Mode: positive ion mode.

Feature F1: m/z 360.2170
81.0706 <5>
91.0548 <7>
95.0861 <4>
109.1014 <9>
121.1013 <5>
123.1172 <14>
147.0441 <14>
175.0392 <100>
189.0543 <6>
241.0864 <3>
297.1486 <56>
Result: C21H30NO4+; most likely C21H26O4 as [M+NH4]+. No structure assigned. CE 27.5.
Peak formulas, by exact mass: 297.1486 C19H21O3+ (C2H9NO lost) | 189.0543 C11H9O3+ (C10H21NO lost) | 175.0392 C10H7O3+ (C11H23NO lost) | 147.0441 C9H7O2+ | 123.1172 C9H15+ | 121.1013 C9H13+ | 109.1014 C8H13+ | 95.0861 C7H11+ | 91.0548 C7H7+ | 81.0706 C6H9+
Chance of each structure for C21H26O4 [M+NH4]+: CCOC(C)(C)C=CCC(C)=CCc1cc2ccc(=O)oc2cc1O (in silico) (0.11) | none of these (0.89)

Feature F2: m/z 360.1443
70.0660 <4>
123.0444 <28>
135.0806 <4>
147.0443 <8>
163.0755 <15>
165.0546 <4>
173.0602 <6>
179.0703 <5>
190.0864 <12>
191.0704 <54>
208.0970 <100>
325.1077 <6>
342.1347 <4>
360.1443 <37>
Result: Ion formula C19H22NO6+; adduct and structure open. CE 27.5.
Peak formulas, by exact mass: 360.1443 C19H22NO6+ precursor | 342.1347 C19H20NO5+ (H2O lost) | 325.1077 C19H17O5+ (H2O + NH3 lost) | 208.0970 C11H14NO3+ (C8H8O3 lost) | 191.0704 C11H11O3+ (C8H11NO3 lost) | 190.0864 C11H12NO2+ (C8H10O4 lost) | 179.0703 C10H11O3+ (C9H11NO3 lost) | 173.0602 C11H9O2+ (C8H13NO4 lost) | 165.0546 C9H9O3+ (C10H13NO3 lost) | 163.0755 C10H11O2+ (C9H11NO4 lost) | 147.0443 C9H7O2+ | 123.0444 C7H7O2+

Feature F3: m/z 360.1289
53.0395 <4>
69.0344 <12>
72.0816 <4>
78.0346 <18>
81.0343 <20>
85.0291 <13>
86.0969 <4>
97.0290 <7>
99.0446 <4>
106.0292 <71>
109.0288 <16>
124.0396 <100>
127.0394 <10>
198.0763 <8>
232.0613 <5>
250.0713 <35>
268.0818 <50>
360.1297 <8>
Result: Ion formula C15H22NO9+; adduct and structure open. CE 27.5.
Peak formulas, by exact mass: 360.1297 C15H22NO9+ precursor | 268.0818 C12H14NO6+ (C3H8O3 lost) | 250.0713 C12H12NO5+ (C3H10O4 lost) | 232.0613 C12H10NO4+ (C3H12O5 lost) | 198.0763 C9H12NO4+ (C6H10O5 lost) | 127.0394 C6H7O3+ | 124.0396 C6H6NO2+ | 109.0288 C6H5O2+ | 106.0292 C6H4NO+ | 99.0446 C5H7O2+ | 97.0290 C5H5O2+ | 86.0969 C5H12N+ | 85.0291 C4H5O2+ | 81.0343 C5H5O+ | 78.0346 C5H4N+ | 72.0816 C4H10N+ | 69.0344 C4H5O+ | 53.0395 C4H5+

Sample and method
Organism listed for the study: Zanthoxylum armatum
MS platform: Q Exactive
Dataset: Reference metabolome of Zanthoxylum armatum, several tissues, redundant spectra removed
